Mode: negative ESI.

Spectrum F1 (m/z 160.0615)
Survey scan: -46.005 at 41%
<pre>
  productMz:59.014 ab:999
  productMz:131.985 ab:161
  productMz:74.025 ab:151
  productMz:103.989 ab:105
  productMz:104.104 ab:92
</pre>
Composition C6H10NO4-; not identified further. Estimated probability 0.99. Elutes at 1662 s. CE 37.
Peaks: 59.014 = C2H3O2-; 74.025 = C2H4NO2- (C4H6O2 lost)

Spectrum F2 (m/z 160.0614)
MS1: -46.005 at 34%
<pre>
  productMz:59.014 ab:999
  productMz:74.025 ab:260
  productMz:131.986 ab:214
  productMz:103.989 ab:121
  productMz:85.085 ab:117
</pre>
Composition C6H10NO4-; not identified further. Estimated probability 0.99. Elutes at 1637 s. CE 37.
Peaks: 59.014 = C2H3O2-; 74.025 = C2H4NO2- (C4H6O2 lost)

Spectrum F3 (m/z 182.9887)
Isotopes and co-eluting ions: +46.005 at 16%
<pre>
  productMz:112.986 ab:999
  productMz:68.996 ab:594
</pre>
Composition C3HF6O2-; not identified further. Estimated probability 0.97. Elutes at 1601 s. CE 37.
Peaks: 68.996 = CF3-; 112.986 = C2F3O2- (CHF3 lost)

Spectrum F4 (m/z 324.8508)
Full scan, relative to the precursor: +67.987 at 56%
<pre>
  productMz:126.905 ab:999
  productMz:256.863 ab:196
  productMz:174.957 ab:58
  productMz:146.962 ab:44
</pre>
Unassigned. Elutes at 1670 s. CE 37.

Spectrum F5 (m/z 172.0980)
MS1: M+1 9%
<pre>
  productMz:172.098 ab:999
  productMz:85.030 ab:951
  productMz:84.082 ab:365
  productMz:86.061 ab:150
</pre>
Likely formula C8H15NO3 ([M-H]-, ion C8H14NO3-). Estimated probability 0.99. Elutes at 1621 s. CE 37.
Peaks: 84.082 = C5H10N- (C3H4O3 lost); 85.030 = C4H5O2- (C4H9NO lost); 86.061 = C4H8NO- (C4H6O2 lost); 172.098 = C8H14NO3- precursor
Ranked candidates for C8H15NO3 [M-H]-: 33% CC(C)(C(=O)O)N1CCOCC1; 67% other

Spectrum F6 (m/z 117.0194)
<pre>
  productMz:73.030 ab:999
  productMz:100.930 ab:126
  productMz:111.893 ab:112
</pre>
Likely formula C4H6O4 ([M-H]-, ion C4H5O4-). Estimated probability 0.98. Elutes at 1617 s. CE 37.
Peaks: 73.030 = C3H5O2- (CO2 lost)
Ranked candidates for C4H6O4 [M-H]-: 41% Succinic acid, O=C(O)CCC(=O)O; 5% Methylmalonic acid, CC(C(=O)O)C(=O)O; 54% other

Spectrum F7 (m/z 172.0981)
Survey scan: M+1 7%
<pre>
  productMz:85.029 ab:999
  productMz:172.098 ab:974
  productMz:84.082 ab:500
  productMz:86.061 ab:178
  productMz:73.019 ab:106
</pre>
Likely formula C8H15NO3 ([M-H]-, ion C8H14NO3-). Estimated probability 0.99. Elutes at 1596 s. CE 37.
Peaks: 84.082 = C5H10N- (C3H4O3 lost); 85.029 = C4H5O2- (C4H9NO lost); 86.061 = C4H8NO- (C4H6O2 lost); 172.098 = C8H14NO3- precursor
Ranked candidates for C8H15NO3 [M-H]-: 33% CC(C)(C(=O)O)N1CCOCC1; 67% other

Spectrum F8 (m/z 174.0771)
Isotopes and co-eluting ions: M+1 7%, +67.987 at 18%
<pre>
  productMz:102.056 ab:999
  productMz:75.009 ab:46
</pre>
Likely formula C7H13NO4 ([M-H]-, ion C7H12NO4-). Estimated probability 0.98. Elutes at 1671 s. CE 37.
Peaks: 75.009 = C2H3O3- (C5H9NO lost); 102.056 = C4H8NO2- (C3H4O2 lost)

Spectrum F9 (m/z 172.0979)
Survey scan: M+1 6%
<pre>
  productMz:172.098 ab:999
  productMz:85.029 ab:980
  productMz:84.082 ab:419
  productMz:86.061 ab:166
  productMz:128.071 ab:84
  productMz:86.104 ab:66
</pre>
Likely formula C8H15NO3 ([M-H]-, ion C8H14NO3-). Estimated probability 0.98. Elutes at 1645 s. CE 37.
Peaks: 84.082 = C5H10N- (C3H4O3 lost); 85.029 = C4H5O2- (C4H9NO lost); 86.061 = C4H8NO- (C4H6O2 lost); 128.071 = C6H10NO2- (C2H4O lost); 172.098 = C8H14NO3- precursor
Ranked candidates for C8H15NO3 [M-H]-: 33% CC(C)(C(=O)O)N1CCOCC1; 67% other

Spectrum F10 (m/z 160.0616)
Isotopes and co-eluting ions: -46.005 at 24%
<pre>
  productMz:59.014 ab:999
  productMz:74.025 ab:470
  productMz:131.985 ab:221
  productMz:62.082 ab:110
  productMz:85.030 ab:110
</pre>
Composition C6H10NO4-; not identified further. Estimated probability 0.99. Elutes at 1611 s. CE 37.
Peaks: 59.014 = C2H3O2-; 74.025 = C2H4NO2- (C4H6O2 lost); 85.030 = C4H5O2- (C2H5NO2 lost)

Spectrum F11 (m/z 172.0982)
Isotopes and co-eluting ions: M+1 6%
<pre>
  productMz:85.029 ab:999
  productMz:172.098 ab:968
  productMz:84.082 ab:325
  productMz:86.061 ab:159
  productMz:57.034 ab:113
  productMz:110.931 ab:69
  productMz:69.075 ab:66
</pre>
Likely formula C8H15NO3 ([M-H]-, ion C8H14NO3-). Estimated probability 0.99. Elutes at 1670 s. CE 37.
Peaks: 57.034 = C3H5O-; 84.082 = C5H10N- (C3H4O3 lost); 85.029 = C4H5O2- (C4H9NO lost); 86.061 = C4H8NO- (C4H6O2 lost); 172.098 = C8H14NO3- precursor
Ranked candidates for C8H15NO3 [M-H]-: 33% CC(C)(C(=O)O)N1CCOCC1; 67% other

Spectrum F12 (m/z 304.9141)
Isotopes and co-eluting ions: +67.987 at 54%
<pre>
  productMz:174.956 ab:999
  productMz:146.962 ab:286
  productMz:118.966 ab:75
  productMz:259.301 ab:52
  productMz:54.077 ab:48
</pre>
No confident match or formula. Elutes at 1686 s. CE 37.

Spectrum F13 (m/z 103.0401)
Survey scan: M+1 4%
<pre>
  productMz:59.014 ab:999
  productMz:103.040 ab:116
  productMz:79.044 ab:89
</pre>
Composition C4H7O3-; not identified further. Estimated probability 1.00. Elutes at 1617 s. CE 37.
Peaks: 59.014 = C2H3O2- (C2H4O lost); 103.040 = C4H7O3- precursor

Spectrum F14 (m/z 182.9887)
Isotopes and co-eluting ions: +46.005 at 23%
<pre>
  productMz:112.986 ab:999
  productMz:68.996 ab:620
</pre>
Composition C3HF6O2-; not identified further. Estimated probability 0.97. Elutes at 1650 s. CE 37.
Peaks: 68.996 = CF3-; 112.986 = C2F3O2- (CHF3 lost)

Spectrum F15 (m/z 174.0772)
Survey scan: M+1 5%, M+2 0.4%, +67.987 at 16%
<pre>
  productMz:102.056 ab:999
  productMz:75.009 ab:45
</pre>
Likely formula C7H13NO4 ([M-H]-, ion C7H12NO4-). Estimated probability 0.98. Elutes at 1597 s. CE 37.
Peaks: 75.009 = C2H3O3- (C5H9NO lost); 102.056 = C4H8NO2- (C3H4O2 lost)

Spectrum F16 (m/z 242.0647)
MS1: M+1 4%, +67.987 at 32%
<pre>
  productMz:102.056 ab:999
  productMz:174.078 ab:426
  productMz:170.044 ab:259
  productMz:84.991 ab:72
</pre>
Likely formula C7H13NO4 ([M-H+HCOONa]-, ion C8H13NNaO6-). Another ion of the same compound would help confirm this. Estimated probability 0.92. Elutes at 1620 s. CE 37.
Peaks: 84.991 = CH2NaO3-; 102.056 = C4H8NO2-; 170.044 = C5H9NNaO4- (C3H4O2 lost); 174.078 = C7H12NO4- (CHNaO2 lost)

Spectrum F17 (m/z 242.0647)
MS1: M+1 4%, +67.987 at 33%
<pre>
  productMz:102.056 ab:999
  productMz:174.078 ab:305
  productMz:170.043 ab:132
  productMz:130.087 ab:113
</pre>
Likely formula C7H13NO4 ([M-H+HCOONa]-, ion C8H13NNaO6-). Another ion of the same compound would help confirm this. Estimated probability 0.92. Elutes at 1646 s. CE 37.
Peaks: 102.056 = C4H8NO2-; 130.087 = C6H12NO2-; 170.043 = C5H9NNaO4- (C3H4O2 lost); 174.078 = C7H12NO4- (CHNaO2 lost)

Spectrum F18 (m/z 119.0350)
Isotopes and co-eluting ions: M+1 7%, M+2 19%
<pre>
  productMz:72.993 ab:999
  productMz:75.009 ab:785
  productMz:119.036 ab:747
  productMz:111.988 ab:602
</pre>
Composition C4H7O4-; not identified further. Estimated probability 1.00. Elutes at 1648 s. CE 37.
Peaks: 72.993 = C2HO3- (C2H6O lost); 75.009 = C2H3O3- (C2H4O lost); 119.036 = C4H7O4- precursor

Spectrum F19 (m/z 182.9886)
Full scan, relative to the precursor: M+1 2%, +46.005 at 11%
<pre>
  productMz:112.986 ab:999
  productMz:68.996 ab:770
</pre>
Composition C3HF6O2-; not identified further. Estimated probability 0.92. Elutes at 1674 s. CE 37.
Peaks: 68.996 = CF3-; 112.986 = C2F3O2- (CHF3 lost)

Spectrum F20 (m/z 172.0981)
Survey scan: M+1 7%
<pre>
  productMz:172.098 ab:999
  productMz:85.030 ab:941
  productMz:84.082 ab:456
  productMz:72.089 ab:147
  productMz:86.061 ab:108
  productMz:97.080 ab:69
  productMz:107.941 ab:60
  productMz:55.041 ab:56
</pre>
Likely formula C8H15NO3 ([M-H]-, ion C8H14NO3-). Estimated probability 0.97. Elutes at 1694 s. CE 37.
Peaks: 84.082 = C5H10N- (C3H4O3 lost); 85.030 = C4H5O2- (C4H9NO lost); 86.061 = C4H8NO- (C4H6O2 lost); 172.098 = C8H14NO3- precursor
Ranked candidates for C8H15NO3 [M-H]-: 32% CC(C)(C(=O)O)N1CCOCC1; 68% other

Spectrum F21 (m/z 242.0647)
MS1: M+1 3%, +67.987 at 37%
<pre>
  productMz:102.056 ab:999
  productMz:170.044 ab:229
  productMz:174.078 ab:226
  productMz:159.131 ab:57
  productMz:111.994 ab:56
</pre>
Likely formula C7H13NO4 ([M-H+HCOONa]-, ion C8H13NNaO6-). Another ion of the same compound would help confirm this. Estimated probability 0.92. Elutes at 1671 s. CE 37.
Peaks: 102.056 = C4H8NO2-; 170.044 = C5H9NNaO4- (C3H4O2 lost); 174.078 = C7H12NO4- (CHNaO2 lost)

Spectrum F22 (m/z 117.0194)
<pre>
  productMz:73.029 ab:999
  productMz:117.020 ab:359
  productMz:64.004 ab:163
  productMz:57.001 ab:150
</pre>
Composition C4H5O4-; not identified further. Estimated probability 1.00. Elutes at 1642 s. CE 37.
Peaks: 73.029 = C3H5O2- (CO2 lost); 117.020 = C4H5O4- precursor

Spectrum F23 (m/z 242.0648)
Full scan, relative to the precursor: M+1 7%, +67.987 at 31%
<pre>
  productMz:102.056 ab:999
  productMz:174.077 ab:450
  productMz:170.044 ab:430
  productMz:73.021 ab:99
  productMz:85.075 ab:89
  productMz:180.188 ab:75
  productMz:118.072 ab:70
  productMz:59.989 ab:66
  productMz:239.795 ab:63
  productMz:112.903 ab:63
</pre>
Likely formula C7H13NO4 ([M-H+HCOONa]-, ion C8H13NNaO6-). Another ion of the same compound would help confirm this. Estimated probability 0.92. Elutes at 1696 s. CE 37.
Peaks: 102.056 = C4H8NO2-; 170.044 = C5H9NNaO4- (C3H4O2 lost); 174.077 = C7H12NO4- (CHNaO2 lost)

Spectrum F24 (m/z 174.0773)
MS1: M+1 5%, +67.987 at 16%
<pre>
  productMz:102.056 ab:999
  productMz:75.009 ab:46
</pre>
Likely formula C7H13NO4 ([M-H]-, ion C7H12NO4-). Estimated probability 0.98. Elutes at 1696 s. CE 37.
Peaks: 75.009 = C2H3O3- (C5H9NO lost); 102.056 = C4H8NO2- (C3H4O2 lost)

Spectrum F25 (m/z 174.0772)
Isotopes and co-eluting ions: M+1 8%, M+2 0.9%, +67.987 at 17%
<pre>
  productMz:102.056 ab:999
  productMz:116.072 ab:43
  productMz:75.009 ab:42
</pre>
Likely formula C7H13NO4 ([M-H]-, ion C7H12NO4-). Estimated probability 0.98. Elutes at 1646 s. CE 37.
Peaks: 75.009 = C2H3O3- (C5H9NO lost); 102.056 = C4H8NO2- (C3H4O2 lost); 116.072 = C5H10NO2- (C2H2O2 lost)

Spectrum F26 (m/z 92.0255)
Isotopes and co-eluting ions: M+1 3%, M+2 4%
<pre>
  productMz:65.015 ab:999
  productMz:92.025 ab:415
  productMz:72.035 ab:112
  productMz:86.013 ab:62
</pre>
Likely formula C4H3N3 ([M-H]-, ion C4H2N3-). Estimated probability 0.93. Elutes at 1638 s. CE 37.
Peaks: 65.015 = C3HN2- (HCN lost); 92.025 = C4H2N3- precursor
Ranked candidates for C4H3N3 [M-H]-: 7% 2-(aminomethylidene)propanedinitrile, N#CC(C#N)=CN; 3% 1H-pyrazole-3-carbonitrile, N#Cc1cc[nH]n1; 90% other

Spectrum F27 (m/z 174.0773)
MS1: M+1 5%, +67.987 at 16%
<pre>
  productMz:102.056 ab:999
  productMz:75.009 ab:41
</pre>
Likely formula C7H13NO4 ([M-H]-, ion C7H12NO4-). Estimated probability 0.98. Elutes at 1622 s. CE 37.
Peaks: 75.009 = C2H3O3- (C5H9NO lost); 102.056 = C4H8NO2- (C3H4O2 lost)

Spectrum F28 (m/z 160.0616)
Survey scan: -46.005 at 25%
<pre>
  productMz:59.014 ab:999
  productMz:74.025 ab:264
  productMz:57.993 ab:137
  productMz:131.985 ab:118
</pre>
Composition C6H10NO4-; not identified further. Estimated probability 0.99. Elutes at 1687 s. CE 37.
Peaks: 57.993 = CNO2-; 59.014 = C2H3O2-; 74.025 = C2H4NO2- (C4H6O2 lost)

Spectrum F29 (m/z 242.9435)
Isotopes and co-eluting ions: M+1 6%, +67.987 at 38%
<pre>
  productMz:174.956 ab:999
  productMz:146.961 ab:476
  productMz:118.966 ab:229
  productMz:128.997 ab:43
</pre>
Unknown. Elutes at 1629 s. CE 37.

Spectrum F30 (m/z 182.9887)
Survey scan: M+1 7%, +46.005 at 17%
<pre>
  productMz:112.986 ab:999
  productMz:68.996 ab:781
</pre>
Composition C3HF6O2-; not identified further. Estimated probability 0.92. Elutes at 1699 s. CE 37.
Peaks: 68.996 = CF3-; 112.986 = C2F3O2- (CHF3 lost)

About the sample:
Organism or sample type: Mus musculus
MS platform: Thermo Q Exactive Plus Orbitrap
Study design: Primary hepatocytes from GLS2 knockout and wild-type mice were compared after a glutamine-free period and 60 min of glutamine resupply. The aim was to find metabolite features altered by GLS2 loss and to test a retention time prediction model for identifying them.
Sample: material: primary hepatocytes; time: 60 min after glutamine; treatment: 5 mM glutamine resupply after glutamine-free medium; genotype: wild type; chromatography: Other; HILICpak VT50 2D column (150 mm x 2.0 mm, 5 µm particle size, Shodex, Japan)
Project: GLS2KO vs WT mouse hepatocytes
